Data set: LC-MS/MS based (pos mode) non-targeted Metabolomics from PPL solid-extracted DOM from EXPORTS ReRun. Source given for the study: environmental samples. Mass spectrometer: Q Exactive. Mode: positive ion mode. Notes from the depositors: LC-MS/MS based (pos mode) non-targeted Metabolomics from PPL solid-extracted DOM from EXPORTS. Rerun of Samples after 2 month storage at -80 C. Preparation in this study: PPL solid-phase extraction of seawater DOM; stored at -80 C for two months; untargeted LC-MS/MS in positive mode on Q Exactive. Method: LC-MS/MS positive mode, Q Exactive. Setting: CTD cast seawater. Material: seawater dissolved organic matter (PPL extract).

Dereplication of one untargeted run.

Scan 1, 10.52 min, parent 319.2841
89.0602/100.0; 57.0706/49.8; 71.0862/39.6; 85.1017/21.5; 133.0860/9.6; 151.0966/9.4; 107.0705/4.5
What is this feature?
[M+H]+ of Triethylene Glycol Monododecyl Ether (C18H38O4); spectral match. CCCCCCCCCCCCOCCOCCOCCO Chain, branch and double-bond positions are not determined.
Annotated peaks: 57.0706: C4H9+; 71.0862: C5H11+; 85.1017: C6H13+; 107.0705: C4H11O3+; 151.0966: C6H15O4+ (loss of C12H24)

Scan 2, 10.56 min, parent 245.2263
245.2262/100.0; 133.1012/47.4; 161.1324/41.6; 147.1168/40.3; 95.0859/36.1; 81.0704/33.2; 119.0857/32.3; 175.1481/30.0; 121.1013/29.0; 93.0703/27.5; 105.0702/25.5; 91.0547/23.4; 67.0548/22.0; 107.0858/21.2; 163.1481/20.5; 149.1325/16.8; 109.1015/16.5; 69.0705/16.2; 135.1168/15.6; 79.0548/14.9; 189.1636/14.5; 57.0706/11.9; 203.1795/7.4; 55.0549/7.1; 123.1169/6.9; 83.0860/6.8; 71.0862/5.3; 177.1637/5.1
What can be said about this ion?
The ion is C18H29+. (p = 1.00).
Annotated peaks: 55.0549: C4H7+ (loss of C14H22); 57.0706: C4H9+ (loss of C14H20); 67.0548: C5H7+ (loss of C13H22); 69.0705: C5H9+ (loss of C13H20); 71.0862: C5H11+ (loss of C13H18); 79.0548: C6H7+ (loss of C12H22); 81.0704: C6H9+ (loss of C12H20); 83.0860: C6H11+ (loss of C12H18); 91.0547: C7H7+ (loss of C11H22); 93.0703: C7H9+ (loss of C11H20); 95.0859: C7H11+ (loss of C11H18); 105.0702: C8H9+ (loss of C10H20); 107.0858: C8H11+ (loss of C10H18); 109.1015: C8H13+ (loss of C10H16); 119.0857: C9H11+ (loss of C9H18); 121.1013: C9H13+ (loss of C9H16); 123.1169: C9H15+ (loss of C9H14); 133.1012: C10H13+ (loss of C8H16); 135.1168: C10H15+ (loss of C8H14); 147.1168: C11H15+ (loss of C7H14); 149.1325: C11H17+ (loss of C7H12); 161.1324: C12H17+ (loss of C6H12); 163.1481: C12H19+ (loss of C6H10); 175.1481: C13H19+ (loss of C5H10); 177.1637: C13H21+ (loss of C5H8); 189.1636: C14H21+ (loss of C4H8); 203.1795: C15H23+ (loss of C3H6); 245.2262: precursor
Chance of each structure for C18H30O [M+H-H2O]+: octadeca-7,9,12,15-tetraen-6-ol, CCC=CCC=CCC=CC=CC(O)CCCCC: 44%; octadeca-3,6,10,12-tetraen-9-ol, CCC=CCC=CCC(O)C=CC=CCCCCC: 6%; octadeca-4,6,9,12-tetraen-3-ol, CCCCCC=CCC=CCC=CC=CC(O)CC: 4%; not listed: 46%

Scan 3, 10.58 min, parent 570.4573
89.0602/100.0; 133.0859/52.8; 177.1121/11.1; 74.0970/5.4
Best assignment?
Ion C29H64NO9+, likely [M+NH4]+ of C29H60O9; structure open. Class: Organooxygen compounds. (p = 0.95).
Annotated peaks: 89.0602: C4H9O2+; 133.0859: C6H13O3+; 177.1121: C8H17O4+
Chance of each structure for C29H60O9 [M+NH4]+: CCCCCCCCCCCC(C)OCCOCCOCCOCCOCCOCCOCCOCCO: 26%; CCCCCCCCCCCCCOCCOCCOCCOCCOCCOCCOCCOCCO: 14%; CCCCCCCCCCC(CC)OCCOCCOCCOCCOCCOCCOCCOCCO (in silico): 4%; CCCCCCC(CCCCCC)OCCOCCOCCOCCOCCOCCOCCOCCO (in silico): 3%; not listed: 53%

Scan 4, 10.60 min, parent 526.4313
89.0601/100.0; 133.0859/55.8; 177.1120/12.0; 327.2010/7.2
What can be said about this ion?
Ion C27H60NO8+, likely [M+NH4]+ of C27H56O8; structure open. (p = 0.98).
Chance of each structure for C27H56O8 [M+NH4]+: CCCCCCCCCCCCCOCCOCCOCCOCCOCCOCCOCCO: 19%; CCCCCCCCCCCC(C)OCCOCCOCCOCCOCCOCCOCCO (in silico): 10%; not listed: 71%

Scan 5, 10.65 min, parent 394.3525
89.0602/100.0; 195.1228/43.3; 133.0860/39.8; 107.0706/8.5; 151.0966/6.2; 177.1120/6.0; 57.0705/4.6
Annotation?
Ion C21H48NO5+, likely [M+NH4]+ of C21H44O5; structure open. (p = 0.98).
Annotated peaks: 57.0705: C4H9+; 107.0706: C4H11O3+; 151.0966: C6H15O4+; 195.1228: C8H19O5+ (loss of C13H29N)
Chance of each structure for C21H44O5 [M+NH4]+: 2-[2-[2-(2-tridecoxyethoxy)ethoxy]ethoxy]ethanol, CCCCCCCCCCCCCOCCOCCOCCOCCO: 13%; 2-[2-[2-(2-tridecan-7-yloxyethoxy)ethoxy]ethoxy]ethanol, CCCCCCC(CCCCCC)OCCOCCOCCOCCO: 6%; CCCCCCCCCCCC(C)OCCOCCOCCOCCO (in silico): 4%; not listed: 77%

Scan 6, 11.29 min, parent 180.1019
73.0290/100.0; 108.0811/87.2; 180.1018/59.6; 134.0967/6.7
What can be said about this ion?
The ion is C10H14NO2+. (p = 1.00).
Annotated peaks: 73.0290: C3H5O2+ (loss of C7H9N); 108.0811: C7H10N+ (loss of C3H4O2); 134.0967: C9H12N+ (loss of CH2O2); 180.1018: precursor
Chance of each structure for C10H13NO2 [M+H]+: 3-hydroxy-N-(4-methylphenyl)propanamide, Cc1ccc(NC(=O)CCO)cc1: 7%; 5-(3-hydroxypropionyl)-2,3-dihydro-1H-pyrrolizine, O=C(CCO)c1ccc2n1CCC2: 3%; not listed: 90%

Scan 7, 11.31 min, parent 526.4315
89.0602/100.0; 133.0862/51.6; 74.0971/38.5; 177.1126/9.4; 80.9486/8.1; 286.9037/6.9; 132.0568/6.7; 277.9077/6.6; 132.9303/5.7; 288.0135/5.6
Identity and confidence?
The ion is C27H60NO8+. (p = 0.91)

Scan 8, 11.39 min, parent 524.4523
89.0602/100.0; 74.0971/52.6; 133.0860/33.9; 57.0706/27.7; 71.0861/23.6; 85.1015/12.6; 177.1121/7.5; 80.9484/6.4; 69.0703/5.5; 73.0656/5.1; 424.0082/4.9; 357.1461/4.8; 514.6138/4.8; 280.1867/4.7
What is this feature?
The ion is C28H62NO7+. (p = 0.99).
Annotated peaks: 57.0706: C4H9+; 69.0703: C5H9+; 71.0861: C5H11+; 73.0656: C4H9O+; 85.1015: C6H13+

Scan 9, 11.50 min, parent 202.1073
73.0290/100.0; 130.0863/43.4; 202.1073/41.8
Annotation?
The ion is C9H16NO4+. (p = 0.99).
Annotated peaks: 73.0290: C3H5O2+ (loss of C6H11NO2); 130.0863: C6H12NO2+ (loss of C3H4O2); 202.1073: precursor

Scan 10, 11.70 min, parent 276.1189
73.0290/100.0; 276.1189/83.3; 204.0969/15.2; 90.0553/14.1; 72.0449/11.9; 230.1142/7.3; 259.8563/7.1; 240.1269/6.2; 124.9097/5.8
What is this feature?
The ion is C10H18N3O6+. (p = 0.96).
Annotated peaks: 72.0449: C3H6NO+; 73.0290: C3H5O2+; 90.0553: C3H8NO2+ (loss of C7H10N2O4); 230.1142: C9H16N3O4+ (loss of CH2O2); 276.1189: precursor

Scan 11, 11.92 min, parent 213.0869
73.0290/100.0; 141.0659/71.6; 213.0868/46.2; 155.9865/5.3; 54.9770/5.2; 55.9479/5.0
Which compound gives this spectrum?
Ion C9H13N2O4+, likely [M+H]+ of C9H12N2O4; structure open. (p = 0.92).
Annotated peaks: 73.0290: C3H5O2+ (loss of C6H8N2O2); 141.0659: C6H9N2O2+ (loss of C3H4O2); 213.0868: precursor

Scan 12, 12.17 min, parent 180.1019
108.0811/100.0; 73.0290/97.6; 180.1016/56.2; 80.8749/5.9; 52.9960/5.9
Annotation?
Ion C10H14NO2+, likely [M+H]+ of C10H13NO2; structure open. (p = 0.94).
Annotated peaks: 73.0290: C3H5O2+ (loss of C7H9N); 108.0811: C7H10N+ (loss of C3H4O2); 180.1016: precursor
Chance of each structure for C10H13NO2 [M+H]+: 3-hydroxy-N-(4-methylphenyl)propanamide, Cc1ccc(NC(=O)CCO)cc1: 7%; 4-(1,3-dioxolan-2-yl)-3-methylaniline, Cc1cc(N)ccc1C1OCCO1: 3%; not listed: 90%

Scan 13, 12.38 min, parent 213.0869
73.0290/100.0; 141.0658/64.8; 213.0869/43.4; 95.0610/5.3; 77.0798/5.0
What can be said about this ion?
The ion is C9H13N2O4+. (p = 0.99).
Annotated peaks: 73.0290: C3H5O2+ (loss of C6H8N2O2); 95.0610: C5H7N2+ (loss of C4H6O4); 141.0658: C6H9N2O2+ (loss of C3H4O2); 213.0869: precursor

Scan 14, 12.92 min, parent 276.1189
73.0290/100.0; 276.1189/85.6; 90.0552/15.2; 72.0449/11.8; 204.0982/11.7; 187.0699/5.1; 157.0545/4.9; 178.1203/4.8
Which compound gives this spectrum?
The ion is C10H18N3O6+. (p = 0.96).
Annotated peaks: 72.0449: C3H6NO+; 73.0290: C3H5O2+; 90.0552: C3H8NO2+ (loss of C7H10N2O4); 204.0982: C7H14N3O4+ (loss of C3H4O2); 276.1189: precursor

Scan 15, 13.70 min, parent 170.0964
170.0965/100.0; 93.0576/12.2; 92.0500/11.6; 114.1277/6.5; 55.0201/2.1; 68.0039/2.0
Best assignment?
The ion is C12H12N+. (p = 1.00).
Annotated peaks: 92.0500: C6H6N+ (loss of C6H6); 93.0576: C6H7N+•; 170.0965: precursor

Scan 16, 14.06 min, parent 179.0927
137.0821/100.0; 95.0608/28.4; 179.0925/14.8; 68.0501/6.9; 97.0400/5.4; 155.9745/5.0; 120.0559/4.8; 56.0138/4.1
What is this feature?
The ion is C8H11N4O+. (p = 1.00).
Annotated peaks: 56.0138: C2H2NO+ (loss of C6H9N3); 68.0501: C4H6N+ (loss of C4H5N3O); 95.0608: C5H7N2+ (loss of C3H4N2O); 97.0400: C4H5N2O+ (loss of C4H6N2); 120.0559: C6H6N3+ (loss of C2H5NO); 137.0821: C6H9N4+ (loss of C2H2O); 179.0925: precursor

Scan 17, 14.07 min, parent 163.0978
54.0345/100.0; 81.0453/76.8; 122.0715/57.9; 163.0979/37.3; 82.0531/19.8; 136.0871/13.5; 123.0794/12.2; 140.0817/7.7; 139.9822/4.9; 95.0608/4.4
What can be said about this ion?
The ion is C8H11N4+. (p = 1.00).
Annotated peaks: 54.0345: C3H4N+ (loss of C5H7N3); 81.0453: C4H5N2+ (loss of C4H6N2); 95.0608: C5H7N2+ (loss of C3H4N2); 122.0715: C6H8N3+ (loss of C2H3N); 123.0794: C6H9N3+•; 136.0871: C7H10N3+ (loss of HCN); 163.0979: precursor

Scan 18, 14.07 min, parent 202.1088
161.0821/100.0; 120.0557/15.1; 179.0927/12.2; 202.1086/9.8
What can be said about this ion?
The ion is C10H12N5+. (p = 0.99).
Annotated peaks: 120.0557: C6H6N3+ (loss of C4H6N2); 161.0821: C8H9N4+ (loss of C2H3N); 202.1086: precursor

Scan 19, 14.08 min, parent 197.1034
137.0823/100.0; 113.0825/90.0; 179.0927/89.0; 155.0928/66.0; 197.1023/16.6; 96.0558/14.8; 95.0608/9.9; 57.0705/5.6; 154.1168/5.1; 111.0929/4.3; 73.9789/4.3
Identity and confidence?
Ion C8H13N4O2+, likely [M+H]+ of C8H12N4O2; structure open. (p = 0.99).
Annotated peaks: 57.0705: C4H9+ (loss of C4H4N4O2); 95.0608: C5H7N2+ (loss of C3H6N2O2); 96.0558: C4H6N3+ (loss of C4H7NO2); 111.0929: C6H11N2+ (loss of C2H2N2O2); 113.0825: C4H9N4+ (loss of C4H4O2); 137.0823: C6H9N4+ (loss of C2H4O2); 155.0928: C6H11N4O+ (loss of C2H2O); 179.0927: C8H11N4O+ (loss of H2O); 197.1023: precursor

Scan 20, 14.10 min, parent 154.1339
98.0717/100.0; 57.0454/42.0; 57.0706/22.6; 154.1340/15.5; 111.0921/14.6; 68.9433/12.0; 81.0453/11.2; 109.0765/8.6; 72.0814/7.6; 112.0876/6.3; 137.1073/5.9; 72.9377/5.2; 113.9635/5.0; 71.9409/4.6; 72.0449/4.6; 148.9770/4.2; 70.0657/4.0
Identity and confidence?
The ion is C8H16N3+. (p = 0.99).
Annotated peaks: 57.0454: C2H5N2+ (loss of C6H11N); 57.0706: C4H9+ (loss of C4H7N3); 70.0657: C4H8N+ (loss of C4H8N2); 72.0814: C4H10N+ (loss of C4H6N2); 81.0453: C4H5N2+ (loss of C4H11N); 98.0717: C4H8N3+ (loss of C4H8); 109.0765: C6H9N2+ (loss of C2H7N); 111.0921: C6H11N2+ (loss of C2H5N); 112.0876: C5H10N3+ (loss of C3H6); 137.1073: C8H13N2+ (loss of NH3); 154.1340: precursor

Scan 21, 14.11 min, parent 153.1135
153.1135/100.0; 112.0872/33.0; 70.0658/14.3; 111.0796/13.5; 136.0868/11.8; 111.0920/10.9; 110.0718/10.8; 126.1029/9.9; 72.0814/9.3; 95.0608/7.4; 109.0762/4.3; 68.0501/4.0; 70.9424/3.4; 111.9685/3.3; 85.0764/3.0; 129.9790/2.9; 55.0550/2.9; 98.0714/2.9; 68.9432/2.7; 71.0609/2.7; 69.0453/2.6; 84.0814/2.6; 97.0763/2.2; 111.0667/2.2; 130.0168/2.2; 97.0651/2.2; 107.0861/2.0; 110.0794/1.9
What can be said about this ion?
The ion is C7H13N4+. (p = 0.99).
Annotated peaks: 55.0550: C4H7+ (loss of C3H6N4); 68.0501: C4H6N+ (loss of C3H7N3); 69.0453: C3H5N2+ (loss of C4H8N2); 70.0658: C4H8N+ (loss of C3H5N3); 71.0609: C3H7N2+ (loss of C4H6N2); 72.0814: C4H10N+ (loss of C3H3N3); 84.0814: C5H10N+ (loss of C2H3N3); 85.0764: C4H9N2+ (loss of C3H4N2); 95.0608: C5H7N2+ (loss of C2H6N2); 97.0763: C5H9N2+ (loss of C2H4N2); 98.0714: C4H8N3+ (loss of C3H5N); 109.0762: C6H9N2+ (loss of CH4N2); 110.0718: C5H8N3+ (loss of C2H5N); 111.0667: C4H7N4+ (loss of C3H6); 111.0920: C6H11N2+ (loss of CH2N2); 112.0872: C5H10N3+ (loss of C2H3N); 126.1029: C6H12N3+ (loss of HCN); 136.0868: C7H10N3+ (loss of NH3); 153.1135: precursor

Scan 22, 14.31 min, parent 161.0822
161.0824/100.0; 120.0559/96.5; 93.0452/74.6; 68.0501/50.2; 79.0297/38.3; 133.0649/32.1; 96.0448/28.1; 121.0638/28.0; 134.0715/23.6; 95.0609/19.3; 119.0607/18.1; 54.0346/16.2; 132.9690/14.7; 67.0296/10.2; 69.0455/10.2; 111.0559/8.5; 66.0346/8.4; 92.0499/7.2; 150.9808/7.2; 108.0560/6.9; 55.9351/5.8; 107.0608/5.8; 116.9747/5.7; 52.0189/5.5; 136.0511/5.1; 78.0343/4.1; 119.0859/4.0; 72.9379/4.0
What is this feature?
The ion is C8H9N4+. (p = 1.00).
Annotated peaks: 52.0189: C3H2N+ (loss of C5H7N3); 54.0346: C3H4N+ (loss of C5H5N3); 66.0346: C4H4N+ (loss of C4H5N3); 67.0296: C3H3N2+ (loss of C5H6N2); 68.0501: C4H6N+ (loss of C4H3N3); 69.0455: C3H5N2+ (loss of C5H4N2); 78.0343: C5H4N+ (loss of C3H5N3); 79.0297: C4H3N2+ (loss of C4H6N2); 92.0499: C6H6N+ (loss of C2H3N3); 93.0452: C5H5N2+ (loss of C3H4N2); 95.0609: C5H7N2+ (loss of C3H2N2); 107.0608: C6H7N2+ (loss of C2H2N2); 108.0560: C5H6N3+ (loss of C3H3N); 119.0607: C7H7N2+ (loss of CH2N2); 120.0559: C6H6N3+ (loss of C2H3N); 121.0638: C6H7N3+•; 134.0715: C7H8N3+ (loss of HCN); 161.0824: precursor
